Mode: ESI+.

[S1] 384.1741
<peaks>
- 158.1177  82 (C8H16NO2+)
- 253.0794  1000 (C15H13N2S+)
- 279.0952  154 (C17H15N2S+)
- 384.1739  901 (C21H26N3O2S+ (precursor))
</peaks>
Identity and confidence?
C21H25N3O2S, seen as [M+H]+; assigned to Quetiapine, OCCOCCN1CCN(C2=Nc3ccccc3Sc3ccccc32)CC1. (p = 0.93). Observed at 3.8 min.
Ranked candidates for C21H25N3O2S [M+H]+: Quetiapine, OCCOCCN1CCN(C2=Nc3ccccc3Sc3ccccc32)CC1: 93%; none of these: 7%

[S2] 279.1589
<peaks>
- 98.9752  182
- 149.0235  1000 (C8H5O3+)
- 158.9968  319
- 194.9591  22
- 219.0190  146
- 237.0297  153
- 255.0413  32
</peaks>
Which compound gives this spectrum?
Likely formula C16H22O4 ([M+H]+, ion C16H23O4+). Class: Benzene and substituted derivatives. (p = 0.95). Observed at 2.5 min.
Ranked candidates for C16H22O4 [M+H]+: Dibutyl phthalate, CCCCOC(=O)c1ccccc1C(=O)OCCCC: 24%; Diisobutyl phthalate, CC(C)COC(=O)c1ccccc1C(=O)OCC(C)C: 8%; Octyl hydrogen phthalate, CCCCCCCCOC(=O)c1ccccc1C(=O)O: 4%; MEHP, CCCCC(CC)COC(=O)c1ccccc1C(=O)O: 4%; none of these: 60%

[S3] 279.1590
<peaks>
- 95.0854  32 (C7H11+)
- 109.1010  39 (C8H13+)
- 123.1169  35 (C9H15+)
- 135.1174  24 (C10H15+)
- 137.0962  56 (C9H13O+)
- 137.1329  21 (C10H17+)
- 147.1172  32 (C11H15+)
- 149.0234  1000 (C8H5O3+)
- 165.1278  25
- 219.1733  23
- 223.0751  27
- 260.8649  33
- 261.2202  43
</peaks>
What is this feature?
Level 3: C16H22O4 | [M+H]+ | Dibutyl phthalate or isomer | CCCCOC(=O)c1ccccc1C(=O)OCCCC. Observed at 4.8 min.

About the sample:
Mass spectrometer: LTQ Velos ETD
Method: LC-MS/MS lipidomics positive mode
Run type: pooled QC
Data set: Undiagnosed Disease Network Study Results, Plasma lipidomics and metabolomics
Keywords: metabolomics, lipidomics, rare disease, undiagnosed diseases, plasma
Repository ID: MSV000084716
